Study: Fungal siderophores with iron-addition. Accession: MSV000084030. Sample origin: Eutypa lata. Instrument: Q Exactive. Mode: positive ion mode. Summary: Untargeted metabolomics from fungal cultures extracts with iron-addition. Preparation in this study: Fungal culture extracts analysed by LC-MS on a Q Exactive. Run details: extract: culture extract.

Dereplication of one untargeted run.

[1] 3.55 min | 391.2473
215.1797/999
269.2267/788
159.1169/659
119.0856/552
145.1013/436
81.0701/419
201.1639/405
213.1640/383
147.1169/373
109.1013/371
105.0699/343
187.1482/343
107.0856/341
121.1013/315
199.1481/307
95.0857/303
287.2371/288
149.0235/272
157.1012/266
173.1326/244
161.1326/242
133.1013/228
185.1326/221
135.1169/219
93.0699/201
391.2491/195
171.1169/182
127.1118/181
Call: The ion is C23H35O5+. Confidence 0.98.
Fragment ions: 391.2491 = C23H35O5+ (precursor); 287.2371 = C20H31O+; 269.2267 = C20H29+; 215.1797 = C16H23+; 213.1640 = C16H21+; 201.1639 = C15H21+; 199.1481 = C15H19+; 187.1482 = C14H19+; 185.1326 = C14H17+; 173.1326 = C13H17+; 171.1169 = C13H15+; 161.1326 = C12H17+; 159.1169 = C12H15+; 157.1012 = C12H13+; 149.0235 = C8H5O3+; 147.1169 = C11H15+; 145.1013 = C11H13+; 135.1169 = C10H15+; 133.1013 = C10H13+; 127.1118 = C8H15O+; 121.1013 = C9H13+; 119.0856 = C9H11+; 109.1013 = C8H13+; 107.0856 = C8H11+; 105.0699 = C8H9+; 95.0857 = C7H11+; 93.0699 = C7H9+; 81.0701 = C6H9+

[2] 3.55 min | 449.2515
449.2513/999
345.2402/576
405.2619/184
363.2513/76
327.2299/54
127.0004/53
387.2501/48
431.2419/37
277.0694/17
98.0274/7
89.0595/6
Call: C23H38NaO7+; most likely C23H38O7 as [M+Na]+. No structure assigned. Likely class: Prenol lipids. Confidence 0.99.
Fragment ions: 449.2513 = C23H38NaO7+ (precursor); 431.2419 = C23H36NaO6+ loss of H2O; 405.2619 = C22H38NaO5+ loss of CO2; 387.2501 = C22H36NaO4+ loss of CH2O3; 363.2513 = C20H36NaO4+ loss of C3H2O3; 345.2402 = C20H34NaO3+; 327.2299 = C20H32NaO2+; 127.0004 = C3H4NaO4+

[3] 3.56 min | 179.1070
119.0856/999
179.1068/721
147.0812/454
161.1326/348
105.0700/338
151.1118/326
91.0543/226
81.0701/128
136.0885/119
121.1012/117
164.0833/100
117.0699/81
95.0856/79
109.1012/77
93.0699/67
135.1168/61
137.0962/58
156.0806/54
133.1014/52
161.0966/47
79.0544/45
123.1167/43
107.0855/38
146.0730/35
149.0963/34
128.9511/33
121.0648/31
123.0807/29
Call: The ion is C11H15O2+. Confidence 1.00.
Fragment ions: 179.1068 = C11H15O2+ (precursor); 161.0966 = C11H13O+ loss of H2O; 151.1118 = C10H15O+ loss of CO; 147.0812 = C10H11O+ loss of CH4O; 137.0962 = C9H13O+ loss of C2H2O; 136.0885 = C9H12O+•; 135.1168 = C10H15+ loss of CO2; 133.1014 = C10H13+ loss of CH2O2; 123.1167 = C9H15+ loss of C2O2; 121.1012 = C9H13+ loss of C2H2O2; 119.0856 = C9H11+ loss of C2H4O2; 117.0699 = C9H9+ loss of C2H6O2; 109.1012 = C8H13+ loss of C3H2O2; 105.0700 = C8H9+ loss of C3H6O2; 95.0856 = C7H11+ loss of C4H4O2; 93.0699 = C7H9+ loss of C4H6O2; 91.0543 = C7H7+ loss of C4H8O2; 81.0701 = C6H9+ loss of C5H6O2; 79.0544 = C6H7+

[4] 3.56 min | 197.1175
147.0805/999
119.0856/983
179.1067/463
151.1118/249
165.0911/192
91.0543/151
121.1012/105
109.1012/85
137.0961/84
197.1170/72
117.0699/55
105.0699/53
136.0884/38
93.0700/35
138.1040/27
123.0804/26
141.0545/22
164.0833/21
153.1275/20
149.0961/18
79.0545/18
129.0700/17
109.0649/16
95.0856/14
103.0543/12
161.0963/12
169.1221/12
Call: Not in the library, but it fragments like 5-Methylmellein (Cc1ccc(O)c2c1CC(C)OC2=O) offset by +4.0313 = +H4. Formula C11H16O3, [M+H]+. The scaffold is a hypothesis.
Fragment ions: 197.1170 = C11H17O3+ (precursor); 179.1067 = C11H15O2+ loss of H2O; 169.1221 = C10H17O2+ loss of CO; 165.0911 = C10H13O2+ loss of CH4O; 151.1118 = C10H15O+ loss of CH2O2; 147.0805 = C10H11O+ loss of CH6O2; 129.0700 = C10H9+ loss of CH8O3; 123.0804 = C8H11O+ loss of C3H6O2; 121.1012 = C9H13+ loss of C2H4O3; 119.0856 = C9H11+ loss of C2H6O3; 117.0699 = C9H9+ loss of C2H8O3; 95.0856 = C7H11+; 91.0543 = C7H7+

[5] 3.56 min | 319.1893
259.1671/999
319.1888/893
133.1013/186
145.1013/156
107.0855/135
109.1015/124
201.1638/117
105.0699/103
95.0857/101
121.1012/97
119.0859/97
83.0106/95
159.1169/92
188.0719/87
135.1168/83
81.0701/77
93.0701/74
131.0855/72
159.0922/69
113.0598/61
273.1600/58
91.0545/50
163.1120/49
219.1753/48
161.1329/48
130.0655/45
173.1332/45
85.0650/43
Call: C17H28NaO4+; most likely C17H28O4 as [M+Na]+. No structure assigned. Likely class: Prenol lipids. Confidence 0.95.
Fragment ions: 319.1888 = C17H28NaO4+ (precursor); 259.1671 = C15H24NaO2+ loss of C2H4O2; 219.1753 = C15H23O+; 201.1638 = C15H21+; 173.1332 = C13H17+; 163.1120 = C11H15O+; 161.1329 = C12H17+; 159.1169 = C12H15+; 145.1013 = C11H13+; 135.1168 = C10H15+; 133.1013 = C10H13+; 131.0855 = C10H11+; 121.1012 = C9H13+; 119.0859 = C9H11+; 113.0598 = C6H9O2+; 109.1015 = C8H13+; 107.0855 = C8H11+; 105.0699 = C8H9+; 95.0857 = C7H11+; 93.0701 = C7H9+; 91.0545 = C7H7+; 85.0650 = C5H9O+; 83.0106 = C2H4NaO2+; 81.0701 = C6H9+

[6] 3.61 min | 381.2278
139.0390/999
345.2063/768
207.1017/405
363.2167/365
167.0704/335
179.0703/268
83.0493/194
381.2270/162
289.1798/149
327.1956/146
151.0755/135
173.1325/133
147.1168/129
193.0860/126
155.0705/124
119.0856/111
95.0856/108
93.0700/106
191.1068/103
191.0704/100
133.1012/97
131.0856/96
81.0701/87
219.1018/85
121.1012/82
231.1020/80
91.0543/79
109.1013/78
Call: The ion is C21H33O6+. Confidence 0.96.
Fragment ions: 381.2270 = C21H33O6+ (precursor); 363.2167 = C21H31O5+ loss of H2O; 345.2063 = C21H29O4+ loss of 2 H2O; 327.1956 = C21H27O3+ loss of 3 H2O; 289.1798 = C18H25O3+ loss of C3H8O3; 219.1018 = C13H15O3+; 207.1017 = C12H15O3+; 193.0860 = C11H13O3+; 191.1068 = C12H15O2+; 191.0704 = C11H11O3+; 179.0703 = C10H11O3+; 173.1325 = C13H17+; 167.0704 = C9H11O3+; 155.0705 = C8H11O3+; 151.0755 = C9H11O2+; 147.1168 = C11H15+; 139.0390 = C7H7O3+; 133.1012 = C10H13+; 131.0856 = C10H11+; 121.1012 = C9H13+; 119.0856 = C9H11+; 109.1013 = C8H13+; 95.0856 = C7H11+; 93.0700 = C7H9+; 91.0543 = C7H7+; 83.0493 = C5H7O+; 81.0701 = C6H9+

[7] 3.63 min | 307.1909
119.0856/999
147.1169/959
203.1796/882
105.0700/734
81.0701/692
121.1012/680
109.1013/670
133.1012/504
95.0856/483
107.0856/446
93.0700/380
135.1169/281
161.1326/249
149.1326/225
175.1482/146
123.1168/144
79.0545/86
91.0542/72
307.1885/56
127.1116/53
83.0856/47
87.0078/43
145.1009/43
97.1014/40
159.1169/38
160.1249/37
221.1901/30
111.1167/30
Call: The ion is C18H27O4+. Confidence 0.99.
Fragment ions: 307.1885 = C18H27O4+ (precursor); 203.1796 = C15H23+; 175.1482 = C13H19+; 161.1326 = C12H17+; 149.1326 = C11H17+; 147.1169 = C11H15+; 145.1009 = C11H13+; 135.1169 = C10H15+; 133.1012 = C10H13+; 127.1116 = C8H15O+; 123.1168 = C9H15+; 121.1012 = C9H13+; 119.0856 = C9H11+; 109.1013 = C8H13+; 107.0856 = C8H11+; 105.0700 = C8H9+; 95.0856 = C7H11+; 93.0700 = C7H9+; 91.0542 = C7H7+; 87.0078 = C3H3O3+; 83.0856 = C6H11+; 81.0701 = C6H9+; 79.0545 = C6H7+

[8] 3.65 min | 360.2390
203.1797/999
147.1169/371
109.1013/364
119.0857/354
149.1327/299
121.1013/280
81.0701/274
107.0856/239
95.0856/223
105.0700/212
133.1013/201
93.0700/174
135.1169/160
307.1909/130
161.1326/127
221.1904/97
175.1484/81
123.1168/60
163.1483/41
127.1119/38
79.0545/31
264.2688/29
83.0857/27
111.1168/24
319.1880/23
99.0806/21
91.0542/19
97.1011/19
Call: C18H34NO6+; most likely C18H30O6 as [M+NH4]+. No structure assigned. Confidence 0.94.
Fragment ions: 307.1909 = C18H27O4+ loss of 2 H2O + NH3; 221.1904 = C15H25O+; 203.1797 = C15H23+; 175.1484 = C13H19+; 163.1483 = C12H19+; 161.1326 = C12H17+; 149.1327 = C11H17+; 147.1169 = C11H15+; 135.1169 = C10H15+; 133.1013 = C10H13+; 123.1168 = C9H15+; 121.1013 = C9H13+; 119.0857 = C9H11+; 109.1013 = C8H13+; 107.0856 = C8H11+; 105.0700 = C8H9+; 95.0856 = C7H11+; 93.0700 = C7H9+; 81.0701 = C6H9+

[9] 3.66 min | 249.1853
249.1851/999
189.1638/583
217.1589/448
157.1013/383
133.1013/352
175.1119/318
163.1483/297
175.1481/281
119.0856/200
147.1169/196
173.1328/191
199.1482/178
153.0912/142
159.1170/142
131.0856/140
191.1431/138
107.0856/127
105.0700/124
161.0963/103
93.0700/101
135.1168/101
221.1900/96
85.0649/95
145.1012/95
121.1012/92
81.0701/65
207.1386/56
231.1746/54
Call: The ion is C16H25O2+. Confidence 1.00.
Fragment ions: 249.1851 = C16H25O2+ (precursor); 231.1746 = C16H23O+ loss of H2O; 221.1900 = C15H25O+ loss of CO; 217.1589 = C15H21O+ loss of CH4O; 207.1386 = C13H19O2+ loss of C3H6; 199.1482 = C15H19+ loss of CH6O2; 191.1431 = C13H19O+ loss of C3H6O; 189.1638 = C14H21+ loss of C2H4O2; 175.1481 = C13H19+ loss of C3H6O2; 175.1119 = C12H15O+ loss of C4H10O; 173.1328 = C13H17+ loss of C3H8O2; 163.1483 = C12H19+ loss of C4H6O2; 161.0963 = C11H13O+ loss of C5H12O; 159.1170 = C12H15+ loss of C4H10O2; 153.0912 = C9H13O2+ loss of C7H12; 147.1169 = C11H15+; 145.1012 = C11H13+; 135.1168 = C10H15+; 133.1013 = C10H13+; 131.0856 = C10H11+; 121.1012 = C9H13+; 119.0856 = C9H11+; 107.0856 = C8H11+; 105.0700 = C8H9+; 93.0700 = C7H9+; 85.0649 = C5H9O+; 81.0701 = C6H9+

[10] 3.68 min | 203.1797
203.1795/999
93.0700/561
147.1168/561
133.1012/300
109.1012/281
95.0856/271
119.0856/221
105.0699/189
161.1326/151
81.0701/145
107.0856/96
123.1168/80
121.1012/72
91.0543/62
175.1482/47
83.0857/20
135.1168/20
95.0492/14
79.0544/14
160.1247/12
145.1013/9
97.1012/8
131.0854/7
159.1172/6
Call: The ion is C15H23+. Confidence 1.00. Possibly an in-source product of 7.
Fragment ions: 203.1795 = C15H23+ (precursor); 175.1482 = C13H19+ loss of C2H4; 161.1326 = C12H17+ loss of C3H6; 147.1168 = C11H15+ loss of C4H8; 133.1012 = C10H13+ loss of C5H10; 123.1168 = C9H15+ loss of C6H8; 121.1012 = C9H13+ loss of C6H10; 119.0856 = C9H11+ loss of C6H12; 109.1012 = C8H13+ loss of C7H10; 107.0856 = C8H11+ loss of C7H12; 105.0699 = C8H9+ loss of C7H14; 95.0856 = C7H11+; 93.0700 = C7H9+; 91.0543 = C7H7+; 81.0701 = C6H9+

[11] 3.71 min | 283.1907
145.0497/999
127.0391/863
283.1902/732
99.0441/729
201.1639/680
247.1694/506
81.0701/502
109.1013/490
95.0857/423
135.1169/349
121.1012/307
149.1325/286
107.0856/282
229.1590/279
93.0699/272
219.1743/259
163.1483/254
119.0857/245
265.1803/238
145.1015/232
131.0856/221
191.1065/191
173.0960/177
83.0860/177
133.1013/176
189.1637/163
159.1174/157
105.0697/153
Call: The ion is C16H27O4+. Confidence 1.00.
Fragment ions: 283.1902 = C16H27O4+ (precursor); 265.1803 = C16H25O3+ loss of H2O; 247.1694 = C16H23O2+ loss of 2 H2O; 229.1590 = C16H21O+ loss of 3 H2O; 219.1743 = C15H23O+ loss of CH2O2 + H2O; 201.1639 = C15H21+ loss of CH6O4; 189.1637 = C14H21+ loss of C2H6O4; 163.1483 = C12H19+; 149.1325 = C11H17+; 145.1015 = C11H13+; 145.0497 = C6H9O4+; 135.1169 = C10H15+; 133.1013 = C10H13+; 131.0856 = C10H11+; 127.0391 = C6H7O3+; 121.1012 = C9H13+; 119.0857 = C9H11+; 109.1013 = C8H13+; 107.0856 = C8H11+; 105.0697 = C8H9+; 99.0441 = C5H7O2+; 95.0857 = C7H11+; 93.0699 = C7H9+; 83.0860 = C6H11+; 81.0701 = C6H9+

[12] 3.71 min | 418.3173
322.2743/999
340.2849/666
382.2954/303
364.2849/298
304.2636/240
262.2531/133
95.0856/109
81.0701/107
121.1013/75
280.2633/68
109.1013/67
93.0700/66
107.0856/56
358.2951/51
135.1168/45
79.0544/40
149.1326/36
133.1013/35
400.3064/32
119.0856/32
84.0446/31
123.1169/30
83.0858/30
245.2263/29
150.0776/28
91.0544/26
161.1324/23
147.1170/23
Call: Ion C22H44NO6+; neutral C22H43NO6, RDBE 2; structure open.
Fragment ions: 382.2954 = C22H40NO4+ loss of 2 H2O; 364.2849 = C22H38NO3+ loss of 3 H2O; 358.2951 = C20H40NO4+ loss of C2H4O2; 340.2849 = C20H38NO3+ loss of C2H6O3; 322.2743 = C20H36NO2+ loss of C2H8O4; 304.2636 = C20H34NO+; 280.2633 = C18H34NO+; 135.1168 = C10H15+; 121.1013 = C9H13+; 109.1013 = C8H13+; 107.0856 = C8H11+; 95.0856 = C7H11+; 93.0700 = C7H9+; 81.0701 = C6H9+; 79.0544 = C6H7+

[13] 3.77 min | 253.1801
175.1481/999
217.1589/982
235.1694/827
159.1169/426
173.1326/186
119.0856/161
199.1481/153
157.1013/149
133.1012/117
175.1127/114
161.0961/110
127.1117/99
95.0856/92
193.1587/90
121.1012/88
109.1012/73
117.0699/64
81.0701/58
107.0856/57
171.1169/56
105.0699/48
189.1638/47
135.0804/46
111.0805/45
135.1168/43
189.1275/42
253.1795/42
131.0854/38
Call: C15H25O3+; most likely C15H24O3 as [M+H]+. No structure assigned. Confidence 0.97.
Fragment ions: 253.1795 = C15H25O3+ (precursor); 235.1694 = C15H23O2+ loss of H2O; 217.1589 = C15H21O+ loss of 2 H2O; 199.1481 = C15H19+ loss of 3 H2O; 193.1587 = C13H21O+ loss of C2H4O2; 189.1638 = C14H21+ loss of CH2O2 + H2O; 189.1275 = C13H17O+ loss of C2H8O2; 175.1481 = C13H19+ loss of C2H6O3; 175.1127 = C12H15O+ loss of C3H10O2; 173.1326 = C13H17+ loss of C2H8O3; 171.1169 = C13H15+ loss of C2H10O3; 159.1169 = C12H15+ loss of C3H10O3; 157.1013 = C12H13+ loss of C3H12O3; 135.1168 = C10H15+; 135.0804 = C9H11O+; 133.1012 = C10H13+; 127.1117 = C8H15O+; 121.1012 = C9H13+; 119.0856 = C9H11+; 117.0699 = C9H9+; 111.0805 = C7H11O+; 109.1012 = C8H13+; 107.0856 = C8H11+; 105.0699 = C8H9+; 95.0856 = C7H11+; 81.0701 = C6H9+

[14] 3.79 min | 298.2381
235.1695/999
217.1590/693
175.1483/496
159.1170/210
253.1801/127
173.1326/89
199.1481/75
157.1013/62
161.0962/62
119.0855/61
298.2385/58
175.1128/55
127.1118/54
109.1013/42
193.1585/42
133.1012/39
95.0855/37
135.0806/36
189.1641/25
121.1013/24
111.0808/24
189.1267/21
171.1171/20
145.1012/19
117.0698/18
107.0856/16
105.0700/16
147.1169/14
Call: C17H32NO3+; most likely C17H28O3 as [M+NH4]+. No structure assigned. Confidence 0.94.
Fragment ions: 298.2385 = C17H32NO3+ (precursor); 253.1801 = C15H25O3+ loss of C2H7N; 235.1695 = C15H23O2+ loss of C2H9NO; 217.1590 = C15H21O+ loss of C2H11NO2; 199.1481 = C15H19+ loss of C2H13NO3; 193.1585 = C13H21O+; 161.0962 = C11H13O+; 159.1170 = C12H15+; 157.1013 = C12H13+; 127.1118 = C8H15O+; 119.0855 = C9H11+; 109.1013 = C8H13+

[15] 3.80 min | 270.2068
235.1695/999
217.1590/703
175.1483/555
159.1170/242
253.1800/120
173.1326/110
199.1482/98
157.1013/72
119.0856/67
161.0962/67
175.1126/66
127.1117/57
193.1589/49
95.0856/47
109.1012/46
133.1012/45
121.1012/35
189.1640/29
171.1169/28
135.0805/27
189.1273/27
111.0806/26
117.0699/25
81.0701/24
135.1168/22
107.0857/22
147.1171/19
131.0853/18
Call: C15H28NO3+; most likely C15H24O3 as [M+NH4]+. No structure assigned. Confidence 0.98.
Fragment ions: 253.1800 = C15H25O3+ loss of NH3; 235.1695 = C15H23O2+ loss of H2O + NH3; 217.1590 = C15H21O+ loss of 2 H2O + NH3; 199.1482 = C15H19+ loss of H9NO3; 193.1589 = C13H21O+ loss of C2H7NO2; 175.1483 = C13H19+ loss of C2H9NO3; 175.1126 = C12H15O+ loss of C3H13NO2; 173.1326 = C13H17+ loss of C2H11NO3; 159.1170 = C12H15+; 157.1013 = C12H13+; 133.1012 = C10H13+; 127.1117 = C8H15O+; 119.0856 = C9H11+; 109.1012 = C8H13+; 95.0856 = C7H11+

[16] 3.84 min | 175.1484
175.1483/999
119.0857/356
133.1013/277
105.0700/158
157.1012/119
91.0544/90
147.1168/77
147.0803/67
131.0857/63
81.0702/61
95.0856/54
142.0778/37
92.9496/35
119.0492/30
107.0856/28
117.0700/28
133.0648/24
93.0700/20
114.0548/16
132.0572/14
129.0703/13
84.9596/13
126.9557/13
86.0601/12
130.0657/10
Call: The ion is C13H19+. Confidence 0.99.
Fragment ions: 175.1483 = C13H19+ (precursor); 147.1168 = C11H15+ loss of C2H4; 133.1013 = C10H13+ loss of C3H6; 131.0857 = C10H11+ loss of C3H8; 119.0857 = C9H11+ loss of C4H8; 117.0700 = C9H9+ loss of C4H10; 107.0856 = C8H11+ loss of C5H8; 105.0700 = C8H9+ loss of C5H10; 95.0856 = C7H11+ loss of C6H8; 93.0700 = C7H9+ loss of C6H10; 91.0544 = C7H7+ loss of C6H12; 81.0702 = C6H9+ loss of C7H10

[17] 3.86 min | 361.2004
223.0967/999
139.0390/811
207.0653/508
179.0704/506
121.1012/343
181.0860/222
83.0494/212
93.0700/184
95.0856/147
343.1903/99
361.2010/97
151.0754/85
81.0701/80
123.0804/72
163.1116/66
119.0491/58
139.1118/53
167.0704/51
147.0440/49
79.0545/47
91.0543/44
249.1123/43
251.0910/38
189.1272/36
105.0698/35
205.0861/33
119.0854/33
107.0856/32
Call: The ion is C21H29O5+. Confidence 0.99.
Fragment ions: 361.2010 = C21H29O5+ (precursor); 343.1903 = C21H27O4+ loss of H2O; 249.1123 = C14H17O4+; 223.0967 = C12H15O4+; 207.0653 = C11H11O4+; 181.0860 = C10H13O3+; 179.0704 = C10H11O3+; 167.0704 = C9H11O3+; 163.1116 = C11H15O+; 151.0754 = C9H11O2+; 147.0440 = C9H7O2+; 139.1118 = C9H15O+; 139.0390 = C7H7O3+; 123.0804 = C8H11O+; 121.1012 = C9H13+; 119.0491 = C8H7O+; 95.0856 = C7H11+; 93.0700 = C7H9+; 91.0543 = C7H7+; 83.0494 = C5H7O+; 81.0701 = C6H9+; 79.0545 = C6H7+

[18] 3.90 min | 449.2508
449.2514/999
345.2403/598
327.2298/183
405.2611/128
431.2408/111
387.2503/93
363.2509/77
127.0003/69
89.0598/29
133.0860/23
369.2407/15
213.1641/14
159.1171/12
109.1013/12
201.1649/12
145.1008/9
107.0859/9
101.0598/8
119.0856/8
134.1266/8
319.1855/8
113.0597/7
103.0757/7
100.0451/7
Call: C23H38NaO7+; most likely C23H38O7 as [M+Na]+. No structure assigned. Likely class: Prenol lipids. Confidence 0.98.
Fragment ions: 449.2514 = C23H38NaO7+ (precursor); 431.2408 = C23H36NaO6+ loss of H2O; 405.2611 = C22H38NaO5+ loss of CO2; 387.2503 = C22H36NaO4+ loss of CH2O3; 363.2509 = C20H36NaO4+ loss of C3H2O3; 345.2403 = C20H34NaO3+; 327.2298 = C20H32NaO2+; 127.0003 = C3H4NaO4+; 89.0598 = C4H9O2+

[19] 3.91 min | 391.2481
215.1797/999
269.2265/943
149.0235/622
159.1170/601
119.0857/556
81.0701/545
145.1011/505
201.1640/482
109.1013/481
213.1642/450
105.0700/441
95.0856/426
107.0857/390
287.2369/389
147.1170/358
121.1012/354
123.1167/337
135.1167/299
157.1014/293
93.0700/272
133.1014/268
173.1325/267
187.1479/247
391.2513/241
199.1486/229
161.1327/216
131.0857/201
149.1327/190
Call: The ion is C23H35O5+. Confidence 0.98.
Fragment ions: 391.2513 = C23H35O5+ (precursor); 287.2369 = C20H31O+; 269.2265 = C20H29+; 215.1797 = C16H23+; 213.1642 = C16H21+; 201.1640 = C15H21+; 199.1486 = C15H19+; 187.1479 = C14H19+; 173.1325 = C13H17+; 161.1327 = C12H17+; 159.1170 = C12H15+; 157.1014 = C12H13+; 149.1327 = C11H17+; 149.0235 = C8H5O3+; 147.1170 = C11H15+; 145.1011 = C11H13+; 135.1167 = C10H15+; 133.1014 = C10H13+; 131.0857 = C10H11+; 123.1167 = C9H15+; 121.1012 = C9H13+; 119.0857 = C9H11+; 109.1013 = C8H13+; 107.0857 = C8H11+; 105.0700 = C8H9+; 95.0856 = C7H11+; 93.0700 = C7H9+; 81.0701 = C6H9+

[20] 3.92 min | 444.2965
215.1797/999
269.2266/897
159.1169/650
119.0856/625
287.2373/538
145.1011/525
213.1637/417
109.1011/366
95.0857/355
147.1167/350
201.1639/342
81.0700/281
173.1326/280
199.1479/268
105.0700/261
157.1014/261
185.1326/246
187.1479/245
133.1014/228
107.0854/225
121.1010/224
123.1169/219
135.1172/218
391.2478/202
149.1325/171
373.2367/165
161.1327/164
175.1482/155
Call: C23H42NO7+; most likely C23H38O7 as [M+NH4]+. No structure assigned. Likely class: Prenol lipids. Confidence 0.96.
Fragment ions: 391.2478 = C23H35O5+ loss of 2 H2O + NH3; 373.2367 = C23H33O4+ loss of H9NO3; 287.2373 = C20H31O+; 269.2266 = C20H29+; 215.1797 = C16H23+; 213.1637 = C16H21+; 201.1639 = C15H21+; 199.1479 = C15H19+; 187.1479 = C14H19+; 185.1326 = C14H17+; 175.1482 = C13H19+; 173.1326 = C13H17+; 161.1327 = C12H17+; 159.1169 = C12H15+; 157.1014 = C12H13+; 149.1325 = C11H17+; 147.1167 = C11H15+; 145.1011 = C11H13+; 135.1172 = C10H15+; 133.1014 = C10H13+; 123.1169 = C9H15+; 121.1010 = C9H13+; 119.0856 = C9H11+; 109.1011 = C8H13+; 107.0854 = C8H11+; 105.0700 = C8H9+; 95.0857 = C7H11+; 81.0700 = C6H9+

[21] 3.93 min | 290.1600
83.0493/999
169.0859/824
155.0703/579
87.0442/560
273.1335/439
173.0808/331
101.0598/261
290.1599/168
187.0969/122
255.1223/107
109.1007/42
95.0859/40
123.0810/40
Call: The ion is C13H24NO6+. Confidence 1.00.
Fragment ions: 290.1599 = C13H24NO6+ (precursor); 273.1335 = C13H21O6+ loss of NH3; 255.1223 = C13H19O5+ loss of H2O + NH3; 187.0969 = C9H15O4+; 173.0808 = C8H13O4+; 169.0859 = C9H13O3+; 155.0703 = C8H11O3+; 123.0810 = C8H11O+; 109.1007 = C8H13+; 101.0598 = C5H9O2+; 95.0859 = C7H11+; 87.0442 = C4H7O2+; 83.0493 = C5H7O+

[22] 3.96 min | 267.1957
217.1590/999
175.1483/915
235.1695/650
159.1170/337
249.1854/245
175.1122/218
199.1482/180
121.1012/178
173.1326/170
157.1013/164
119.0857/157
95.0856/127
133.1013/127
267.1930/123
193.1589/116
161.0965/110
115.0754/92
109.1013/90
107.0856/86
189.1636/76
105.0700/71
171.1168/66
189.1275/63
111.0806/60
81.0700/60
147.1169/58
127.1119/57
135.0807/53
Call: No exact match. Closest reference: 7-methylidene-10-oxo-4-propan-2-ylundec-5-enoic acid, C=C(C=CC(CCC(=O)O)C(C)C)CCC(C)=O ([M+H]+ 253.1798), shifted by +14.0157 (+CH2). Likely C16H26O3, observed as [M+H]+. Treat the relationship as a lead only.
Fragment ions: 267.1930 = C16H27O3+ (precursor); 249.1854 = C16H25O2+ loss of H2O; 235.1695 = C15H23O2+ loss of CH4O; 217.1590 = C15H21O+ loss of CH6O2; 199.1482 = C15H19+ loss of CH8O3; 193.1589 = C13H21O+ loss of C3H6O2; 189.1636 = C14H21+ loss of C2H6O3; 189.1275 = C13H17O+ loss of C3H10O2; 175.1483 = C13H19+ loss of C3H8O3; 173.1326 = C13H17+ loss of C3H10O3; 171.1168 = C13H15+ loss of C3H12O3; 147.1169 = C11H15+; 135.0807 = C9H11O+; 133.1013 = C10H13+; 127.1119 = C8H15O+; 121.1012 = C9H13+; 119.0857 = C9H11+; 115.0754 = C6H11O2+; 111.0806 = C7H11O+; 109.1013 = C8H13+; 107.0856 = C8H11+; 105.0700 = C8H9+; 95.0856 = C7H11+; 81.0700 = C6H9+
